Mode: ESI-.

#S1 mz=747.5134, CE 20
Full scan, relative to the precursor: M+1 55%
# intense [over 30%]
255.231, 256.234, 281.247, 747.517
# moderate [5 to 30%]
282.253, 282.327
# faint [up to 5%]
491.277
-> The ion is C40H76O10P-. Likely class: Glycerophospholipids. Confidence 1.00. Elutes at 245 s.
Fragment ions: m/z 255.231 C16H31O2-; m/z 281.247 C18H33O2-; m/z 491.277 C24H44O8P-; m/z 747.517 C40H76O10P- (precursor)

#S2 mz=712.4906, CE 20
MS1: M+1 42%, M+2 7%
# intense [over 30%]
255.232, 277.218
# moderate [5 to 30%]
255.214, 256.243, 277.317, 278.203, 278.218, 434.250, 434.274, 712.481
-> phosphatidylethanolamine; PE 16:0_18:3; C39H72NO8P; [M-H]-. Elutes at 241 s.
Fragment ions: m/z 255.214 C19H27-; m/z 255.232 C16H31O2-; m/z 277.218 C18H29O2-

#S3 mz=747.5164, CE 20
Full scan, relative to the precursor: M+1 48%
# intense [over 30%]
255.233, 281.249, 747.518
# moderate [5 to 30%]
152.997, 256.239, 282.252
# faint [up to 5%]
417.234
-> Level 3: PG 16:0_18:1 | C40H77O10P | [M-H]-. Elutes at 243 s.
Fragment ions: m/z 152.997 C3H6O5P-; m/z 255.233 C16H31O2-; m/z 281.249 C18H33O2-; m/z 747.518 C40H76O10P- (precursor)

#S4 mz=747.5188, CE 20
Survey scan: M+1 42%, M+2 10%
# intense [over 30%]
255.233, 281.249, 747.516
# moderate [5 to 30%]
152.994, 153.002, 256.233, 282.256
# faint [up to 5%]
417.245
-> phosphatidylglycerol (or its isomer BMP); PG 16:0_18:1; C40H77O10P; [M-H]-. Chain lengths come from the fragments; sn-positions and double-bond positions are open. Elutes at 244 s.
Fragment ions: m/z 153.002 C3H5O7-; m/z 255.233 C16H31O2-; m/z 281.249 C18H33O2-; m/z 417.245 C21H38O6P-; m/z 747.516 C40H76O10P- (precursor)

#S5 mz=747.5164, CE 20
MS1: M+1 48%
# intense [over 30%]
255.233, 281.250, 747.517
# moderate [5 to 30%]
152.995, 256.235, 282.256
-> Head-group and chain ions give phosphatidylglycerol (or its isomer BMP): PG 16:0_18:1, C40H77O10P, [M-H]-. Double-bond positions are not determined. Elutes at 242 s.
Fragment ions: m/z 152.995 C3H6O5P-; m/z 255.233 C16H31O2-; m/z 281.250 C18H33O2-; m/z 747.517 C40H76O10P- (precursor)

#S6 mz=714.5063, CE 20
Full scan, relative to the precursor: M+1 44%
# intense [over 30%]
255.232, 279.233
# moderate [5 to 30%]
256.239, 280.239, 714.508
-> Level 3: PE 16:0_18:2 | C39H74NO8P | [M-H]-. Elutes at 252 s.
Fragment ions: m/z 255.232 C16H31O2-; m/z 279.233 C18H31O2-; m/z 714.508 C39H73NO8P- (precursor)

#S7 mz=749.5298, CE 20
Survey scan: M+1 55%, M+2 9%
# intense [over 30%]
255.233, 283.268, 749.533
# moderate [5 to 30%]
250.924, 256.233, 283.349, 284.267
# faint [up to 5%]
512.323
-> Likely formula C40H79O10P ([M-H]-, ion C40H78O10P-). Likely class: Glycerophospholipids. Confidence 0.98. Elutes at 261 s.
Fragment ions: m/z 255.233 C16H31O2-; m/z 283.268 C18H35O2-; m/z 749.533 C40H78O10P- (precursor)

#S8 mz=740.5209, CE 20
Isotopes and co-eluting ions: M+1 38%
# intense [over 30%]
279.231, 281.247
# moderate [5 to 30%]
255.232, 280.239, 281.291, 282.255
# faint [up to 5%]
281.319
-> Level 3: PE 18:1_18:2 | C41H76NO8P | [M-H]-. Chain lengths come from the fragments; sn-positions and double-bond positions are open. Elutes at 257 s.
Fragment ions: m/z 255.232 C16H31O2-; m/z 279.231 C18H31O2-; m/z 281.247 C18H33O2-; m/z 281.319 C20H41-

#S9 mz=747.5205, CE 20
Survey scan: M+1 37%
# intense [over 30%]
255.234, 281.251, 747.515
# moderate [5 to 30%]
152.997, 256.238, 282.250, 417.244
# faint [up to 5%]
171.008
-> Head-group and chain ions give phosphatidylglycerol (or its isomer BMP): PG 16:0_18:1, C40H77O10P, [M-H]-. Elutes at 239 s.
Fragment ions: m/z 152.997 C3H6O5P-; m/z 255.234 C16H31O2-; m/z 281.251 C18H33O2-; m/z 417.244 C21H38O6P-; m/z 747.515 C40H76O10P- (precursor)

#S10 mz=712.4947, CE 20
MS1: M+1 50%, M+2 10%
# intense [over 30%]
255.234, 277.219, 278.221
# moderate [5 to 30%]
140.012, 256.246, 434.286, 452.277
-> Lipid: PE 16:0_18:3 (C39H72NO8P, [M-H]-). Elutes at 239 s.
Fragment ions: m/z 140.012 C2H7NO4P-; m/z 255.234 C16H31O2-; m/z 277.219 C18H29O2-; m/z 434.286 C25H41NO3P-; m/z 452.277 C21H43NO7P-

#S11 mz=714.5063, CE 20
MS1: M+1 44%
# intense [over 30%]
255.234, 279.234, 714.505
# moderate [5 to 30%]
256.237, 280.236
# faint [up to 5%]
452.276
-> Lipid: PE 16:0_18:2 (C39H74NO8P, [M-H]-). Elutes at 251 s.
Fragment ions: m/z 255.234 C16H31O2-; m/z 279.234 C18H31O2-; m/z 452.276 C21H43NO7P-; m/z 714.505 C39H73NO8P- (precursor)

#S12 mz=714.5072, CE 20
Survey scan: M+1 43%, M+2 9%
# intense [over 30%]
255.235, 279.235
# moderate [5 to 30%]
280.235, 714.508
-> Likely formula C39H74NO8P ([M-H]-, ion C39H73NO8P-). Likely class: Glycerophospholipids. Confidence 1.00. Elutes at 253 s.
Fragment ions: m/z 255.235 C16H31O2-; m/z 279.235 C18H31O2-; m/z 714.508 C39H73NO8P- (precursor)

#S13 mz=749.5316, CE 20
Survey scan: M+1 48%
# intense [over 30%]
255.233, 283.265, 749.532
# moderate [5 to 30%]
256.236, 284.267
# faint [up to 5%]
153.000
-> Likely formula C40H79O10P ([M-H]-, ion C40H78O10P-). Likely class: Glycerophospholipids. Confidence 1.00. Elutes at 258 s.
Fragment ions: m/z 255.233 C16H31O2-; m/z 283.265 C18H35O2-; m/z 749.532 C40H78O10P- (precursor)

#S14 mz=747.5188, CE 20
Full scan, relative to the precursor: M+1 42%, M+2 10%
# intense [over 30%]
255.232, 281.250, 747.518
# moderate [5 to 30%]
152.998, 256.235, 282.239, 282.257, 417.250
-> Fragments are those of a phosphatidylglycerol (or its isomer BMP). Mass fits PG 16:0_18:1, C40H77O10P, as [M-H]-. Elutes at 244 s.
Fragment ions: m/z 152.998 C3H6O5P-; m/z 255.232 C16H31O2-; m/z 281.250 C18H33O2-; m/z 747.518 C40H76O10P- (precursor)

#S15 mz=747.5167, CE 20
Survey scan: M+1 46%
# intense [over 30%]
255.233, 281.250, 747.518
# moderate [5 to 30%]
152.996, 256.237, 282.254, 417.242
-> Lipid: PG 16:0_18:1 (C40H77O10P, [M-H]-). Elutes at 240 s.
Fragment ions: m/z 152.996 C3H6O5P-; m/z 255.233 C16H31O2-; m/z 281.250 C18H33O2-; m/z 417.242 C21H38O6P-; m/z 747.518 C40H76O10P- (precursor)

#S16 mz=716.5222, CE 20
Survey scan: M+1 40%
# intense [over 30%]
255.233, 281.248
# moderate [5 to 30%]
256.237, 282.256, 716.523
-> phosphatidylethanolamine; PE 16:0_18:1; C39H76NO8P; [M-H]-. Double-bond positions are not determined. Elutes at 267 s.
Fragment ions: m/z 255.233 C16H31O2-; m/z 281.248 C18H33O2-; m/z 716.523 C39H75NO8P- (precursor)

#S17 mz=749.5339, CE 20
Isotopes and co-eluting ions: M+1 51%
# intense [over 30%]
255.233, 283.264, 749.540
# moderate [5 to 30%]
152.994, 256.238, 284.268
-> Head-group and chain ions give phosphatidylglycerol (or its isomer BMP): PG 16:0_18:0, C40H79O10P, [M-H]-. Elutes at 256 s.
Fragment ions: m/z 152.994 C3H6O5P-; m/z 255.233 C16H31O2-; m/z 283.264 C18H35O2-; m/z 749.540 C40H78O10P- (precursor)

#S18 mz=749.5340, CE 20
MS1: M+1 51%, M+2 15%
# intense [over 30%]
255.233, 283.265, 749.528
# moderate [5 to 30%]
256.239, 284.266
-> Likely formula C40H79O10P ([M-H]-, ion C40H78O10P-). Likely class: Glycerophospholipids. Confidence 1.00. Elutes at 260 s.
Fragment ions: m/z 255.233 C16H31O2-; m/z 283.265 C18H35O2-; m/z 749.528 C40H78O10P- (precursor)

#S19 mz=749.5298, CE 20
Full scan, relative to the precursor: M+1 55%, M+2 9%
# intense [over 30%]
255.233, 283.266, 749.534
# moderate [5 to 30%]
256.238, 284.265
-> Likely formula C40H79O10P ([M-H]-, ion C40H78O10P-). Likely class: Glycerophospholipids. Confidence 1.00. Elutes at 260 s.
Fragment ions: m/z 255.233 C16H31O2-; m/z 283.266 C18H35O2-; m/z 749.534 C40H78O10P- (precursor)

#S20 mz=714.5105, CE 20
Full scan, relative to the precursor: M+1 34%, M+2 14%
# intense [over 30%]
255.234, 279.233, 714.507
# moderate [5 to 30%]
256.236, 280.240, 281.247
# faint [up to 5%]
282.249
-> Likely formula C39H74NO8P ([M-H]-, ion C39H73NO8P-). Likely class: Glycerophospholipids. Confidence 1.00. Elutes at 255 s.
Fragment ions: m/z 255.234 C16H31O2-; m/z 279.233 C18H31O2-; m/z 281.247 C18H33O2-; m/z 714.507 C39H73NO8P- (precursor)

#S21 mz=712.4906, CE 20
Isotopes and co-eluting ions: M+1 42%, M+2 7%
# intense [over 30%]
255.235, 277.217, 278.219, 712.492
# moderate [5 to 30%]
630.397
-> Lipid: PE 16:0_18:3 (C39H72NO8P, [M-H]-). Chain lengths come from the fragments; sn-positions and double-bond positions are open. Elutes at 240 s.
Fragment ions: m/z 255.235 C16H31O2-; m/z 277.217 C18H29O2-; m/z 712.492 C39H71NO8P- (precursor)

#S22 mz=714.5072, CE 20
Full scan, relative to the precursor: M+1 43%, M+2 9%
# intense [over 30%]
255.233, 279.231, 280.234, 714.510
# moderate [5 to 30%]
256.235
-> Lipid: PE 16:0_18:2 (C39H74NO8P, [M-H]-). Chain lengths come from the fragments; sn-positions and double-bond positions are open. Elutes at 253 s.
Fragment ions: m/z 255.233 C16H31O2-; m/z 279.231 C18H31O2-; m/z 714.510 C39H73NO8P- (precursor)

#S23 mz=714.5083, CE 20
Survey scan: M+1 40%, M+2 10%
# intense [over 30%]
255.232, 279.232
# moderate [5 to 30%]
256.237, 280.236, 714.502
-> Likely formula C39H74NO8P ([M-H]-, ion C39H73NO8P-). Likely class: Glycerophospholipids. Confidence 1.00. Elutes at 250 s.
Fragment ions: m/z 255.232 C16H31O2-; m/z 279.232 C18H31O2-; m/z 714.502 C39H73NO8P- (precursor)

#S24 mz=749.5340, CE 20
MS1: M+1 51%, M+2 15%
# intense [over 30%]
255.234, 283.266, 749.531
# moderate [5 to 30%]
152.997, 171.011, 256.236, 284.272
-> phosphatidylglycerol (or its isomer BMP); PG 16:0_18:0; C40H79O10P; [M-H]-. Elutes at 259 s.
Fragment ions: m/z 152.997 C3H6O5P-; m/z 255.234 C16H31O2-; m/z 283.266 C18H35O2-; m/z 749.531 C40H78O10P- (precursor)

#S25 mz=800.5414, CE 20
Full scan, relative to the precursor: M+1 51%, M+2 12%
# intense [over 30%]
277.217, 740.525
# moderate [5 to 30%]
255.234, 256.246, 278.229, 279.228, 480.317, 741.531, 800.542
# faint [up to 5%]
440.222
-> phosphatidylcholine; PC 16:0_18:3; C42H78NO8P; [M+HCOO]-. Elutes at 241 s.
Fragment ions: m/z 255.234 C16H31O2-; m/z 277.217 C18H29O2-; m/z 740.525 C41H75NO8P-; m/z 800.542 C43H79NO10P- (precursor)

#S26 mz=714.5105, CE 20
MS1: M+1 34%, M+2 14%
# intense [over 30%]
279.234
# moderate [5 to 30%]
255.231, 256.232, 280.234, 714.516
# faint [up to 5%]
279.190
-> Level 3: PE 16:0_18:2 | C39H74NO8P | [M-H]-. Elutes at 255 s.
Fragment ions: m/z 255.231 C16H31O2-; m/z 279.234 C18H31O2-; m/z 714.516 C39H73NO8P- (precursor)

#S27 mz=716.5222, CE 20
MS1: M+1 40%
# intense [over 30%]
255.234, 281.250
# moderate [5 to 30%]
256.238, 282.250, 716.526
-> phosphatidylethanolamine; PE 16:0_18:1; C39H76NO8P; [M-H]-. Elutes at 267 s.
Fragment ions: m/z 255.234 C16H31O2-; m/z 281.250 C18H33O2-; m/z 716.526 C39H75NO8P- (precursor)

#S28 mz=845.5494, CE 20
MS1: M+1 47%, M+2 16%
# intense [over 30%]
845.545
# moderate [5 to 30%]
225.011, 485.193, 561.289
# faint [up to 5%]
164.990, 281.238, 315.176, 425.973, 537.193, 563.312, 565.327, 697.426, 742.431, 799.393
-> sulfoquinovosyldiacylglycerol; SQDG 36:2; C45H82O12S; [M-H]-. Elutes at 239 s.
Fragment ions: m/z 565.327 C27H49O12-; m/z 697.426 C34H65O12S-; m/z 845.545 C45H81O12S- (precursor)

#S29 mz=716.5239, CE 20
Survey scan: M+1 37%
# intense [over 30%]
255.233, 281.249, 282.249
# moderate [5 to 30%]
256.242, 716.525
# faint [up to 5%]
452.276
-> Lipid PE 16:0_18:1 (C39H76NO8P, [M-H]-), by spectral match. Elutes at 266 s.
Fragment ions: m/z 255.233 C16H31O2-; m/z 281.249 C18H33O2-; m/z 452.276 C21H43NO7P-; m/z 716.525 C39H75NO8P- (precursor)

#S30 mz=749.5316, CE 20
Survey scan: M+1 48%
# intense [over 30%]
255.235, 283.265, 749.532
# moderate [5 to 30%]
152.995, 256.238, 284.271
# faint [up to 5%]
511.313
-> Fragments are those of a phosphatidylglycerol (or its isomer BMP). Mass fits PG 16:0_18:0, C40H79O10P, as [M-H]-. Branching and the place of the chain on the backbone are not determined. Elutes at 258 s.
Fragment ions: m/z 152.995 C3H6O5P-; m/z 255.235 C16H31O2-; m/z 283.265 C18H35O2-; m/z 749.532 C40H78O10P- (precursor)

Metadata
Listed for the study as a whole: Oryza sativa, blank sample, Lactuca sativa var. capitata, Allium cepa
Instrument: Waters Xevo G2 Q-Tof
This injection: organism: Cucurbita maxima; tissue: fruit storage parenchyma(fruit flesh)
Study: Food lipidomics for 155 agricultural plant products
